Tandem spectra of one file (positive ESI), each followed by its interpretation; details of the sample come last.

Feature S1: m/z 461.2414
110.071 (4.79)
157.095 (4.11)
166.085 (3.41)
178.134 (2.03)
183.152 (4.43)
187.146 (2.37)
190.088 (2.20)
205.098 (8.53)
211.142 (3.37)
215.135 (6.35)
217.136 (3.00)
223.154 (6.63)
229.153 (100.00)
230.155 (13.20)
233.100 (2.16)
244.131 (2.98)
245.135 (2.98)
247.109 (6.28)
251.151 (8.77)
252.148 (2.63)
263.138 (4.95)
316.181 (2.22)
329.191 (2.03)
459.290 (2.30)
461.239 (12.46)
C20H37N4O6S+; most likely C20H36N4O6S as [M+H]+. No structure assigned. Estimated probability 0.91. Elutes at 2.6 min.
Peak assignments: m/z 461.239 C20H37N4O6S+ precursor; m/z 263.138 C14H19N2O3+; m/z 229.153 C11H21N2O3+; m/z 157.095 C7H13N2O2+; m/z 110.071 C5H8N3+
Ranked candidates for C20H36N4O6S [M+H]+: 0.13 CCC(C)C(NC(=O)C1CCCN1C(=O)C(CCSC)NC(=O)C(N)C(C)O)C(=O)O (in silico); 0.06 CSCCC(NC(=O)C(N)C(C)O)C(=O)N1CCCC1C(=O)NC(CC(C)C)C(=O)O (in silico); 0.81 something else

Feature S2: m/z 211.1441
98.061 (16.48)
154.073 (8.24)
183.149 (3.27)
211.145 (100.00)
C11H19N2O2+; most likely C11H18N2O2 as [M+H]+. No structure assigned. Estimated probability 0.94. Elutes at 8.2 min.
Peak assignments: m/z 211.145 C11H19N2O2+ precursor; m/z 183.149 C10H19N2O+ (loss of CO); m/z 98.061 C5H8NO+
Ranked candidates for C11H18N2O2 [M+H]+: 0.36 Cyclo(proline-leucine), CC(C)CC1NC(=O)C2CCCN2C1=O; 0.64 something else

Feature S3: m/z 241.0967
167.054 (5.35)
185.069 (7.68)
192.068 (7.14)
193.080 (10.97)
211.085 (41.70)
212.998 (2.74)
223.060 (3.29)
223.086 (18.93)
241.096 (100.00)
C14H13N2O2+; most likely C14H12N2O2 as [M+H]+. No structure assigned. Estimated probability 0.97. Elutes at 3.7 min.
Peak assignments: m/z 241.096 C14H13N2O2+ precursor; m/z 223.086 C14H11N2O+ (loss of H2O); m/z 211.085 C13H11N2O+ (loss of CH2O); m/z 185.069 C11H9N2O+ (loss of C3H4O)
Ranked candidates for C14H12N2O2 [M+H]+: 0.21 3-hydroxy-1-(9H-pyrido[3,4-b]indol-1-yl)propan-1-one, O=C(CCO)c1nccc2c1[nH]c1ccccc12 (in silico); 0.79 something else

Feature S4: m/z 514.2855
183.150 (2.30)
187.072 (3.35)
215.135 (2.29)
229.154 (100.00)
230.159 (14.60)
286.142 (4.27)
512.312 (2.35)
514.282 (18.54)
C23H40N5O8+; most likely C23H39N5O8 as [M+H]+. No structure assigned. Estimated probability 0.93. Elutes at 2.7 min.
Peak assignments: m/z 514.282 C23H40N5O8+ precursor; m/z 286.142 C12H20N3O5+; m/z 229.154 C11H21N2O3+

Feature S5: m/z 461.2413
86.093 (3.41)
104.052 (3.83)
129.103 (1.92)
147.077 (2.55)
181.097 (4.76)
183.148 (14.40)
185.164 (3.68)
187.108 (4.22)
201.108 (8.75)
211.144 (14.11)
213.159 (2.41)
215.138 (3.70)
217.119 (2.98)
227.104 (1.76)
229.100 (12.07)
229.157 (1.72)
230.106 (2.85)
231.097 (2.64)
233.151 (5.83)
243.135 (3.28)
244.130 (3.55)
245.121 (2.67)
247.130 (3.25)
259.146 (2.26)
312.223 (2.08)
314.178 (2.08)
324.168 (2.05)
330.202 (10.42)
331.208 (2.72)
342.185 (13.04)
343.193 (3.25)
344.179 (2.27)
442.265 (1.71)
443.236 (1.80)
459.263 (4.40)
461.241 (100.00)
C20H37N4O6S+; most likely C20H36N4O6S as [M+H]+. No structure assigned. Estimated probability 0.90. Elutes at 2.2 min.
Peak assignments: m/z 461.241 C20H37N4O6S+ precursor; m/z 443.236 C20H35N4O5S+ (loss of H2O); m/z 342.185 C16H28N3O3S+; m/z 324.168 C19H22N3O2+; m/z 259.146 C12H23N2O2S+; m/z 244.130 C10H18N3O4+; m/z 229.157 C16H21O+; m/z 217.119 C9H17N2O4+; m/z 215.138 C10H19N2O3+; m/z 213.159 C11H21N2O2+; m/z 211.144 C11H19N2O2+; m/z 187.108 C8H15N2O3+; m/z 185.164 C10H21N2O+; m/z 183.148 C10H19N2O+; m/z 181.097 C9H13N2O2+; m/z 147.077 C5H11N2O3+; m/z 129.103 C6H13N2O+; m/z 104.052 C4H10NS+
Ranked candidates for C20H36N4O6S [M+H]+: 0.15 CSCCC(N)C(=O)N1CCCC1C(=O)NC(CC(C)C)C(=O)NC(C(=O)O)C(C)O (in silico); 0.06 CCC(C)C(NC(=O)C1CCCN1C(=O)C(N)CCSC)C(=O)NC(C(=O)O)C(C)O (in silico); 0.79 something else

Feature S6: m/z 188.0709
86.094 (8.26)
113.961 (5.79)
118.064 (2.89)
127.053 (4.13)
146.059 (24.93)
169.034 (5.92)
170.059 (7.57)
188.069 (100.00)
Composition C11H10NO2+; not identified further. Estimated probability 1.00. Elutes at 1.5 min.
Peak assignments: m/z 188.069 C11H10NO2+ precursor; m/z 170.059 C11H8NO+ (loss of H2O); m/z 146.059 C9H8NO+ (loss of C2H2O); m/z 127.053 C10H7+ (loss of CH3NO2); m/z 118.064 C8H8N+ (loss of C3H2O2)

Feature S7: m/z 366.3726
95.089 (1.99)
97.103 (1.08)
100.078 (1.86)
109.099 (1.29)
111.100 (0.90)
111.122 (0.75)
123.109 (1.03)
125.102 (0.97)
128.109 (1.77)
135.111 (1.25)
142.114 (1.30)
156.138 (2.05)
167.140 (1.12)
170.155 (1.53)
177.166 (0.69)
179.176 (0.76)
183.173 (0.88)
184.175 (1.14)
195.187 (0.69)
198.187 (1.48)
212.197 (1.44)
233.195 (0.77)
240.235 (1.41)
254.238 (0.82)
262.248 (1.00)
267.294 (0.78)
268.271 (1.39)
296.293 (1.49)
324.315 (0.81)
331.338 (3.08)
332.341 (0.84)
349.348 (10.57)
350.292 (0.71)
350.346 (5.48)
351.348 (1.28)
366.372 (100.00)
Composition C24H48NO+; not identified further. Estimated probability 0.92. Elutes at 9.0 min.
Peak assignments: m/z 366.372 C24H48NO+ precursor; m/z 349.348 C24H45O+ (loss of NH3); m/z 331.338 C24H43+ (loss of H2O + NH3); m/z 296.293 C19H38NO+ (loss of C5H10); m/z 198.187 C12H24NO+; m/z 183.173 C12H23O+; m/z 170.155 C10H20NO+; m/z 156.138 C9H18NO+; m/z 109.099 C8H13+; m/z 97.103 C7H13+

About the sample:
Organism: Staphylococcus hominis
MS platform: maXis
Study design: Staphylococcus strains isolated from healthy human skin were cultured and their extracts analysed by LC-MS/MS. The data were used to find non-ribosomal peptides (e.g. lugdunin) by matching spectra to genomes. Some extracts were cleaned with a phospholipid removal kit and others were not.
Extract: methanol
Medium: Tryptic Soy Broth
Material: bacterial culture supernatant extract
Setting: healthy human skin isolate
Study: Staphylococcus healthy skin isolates
Repository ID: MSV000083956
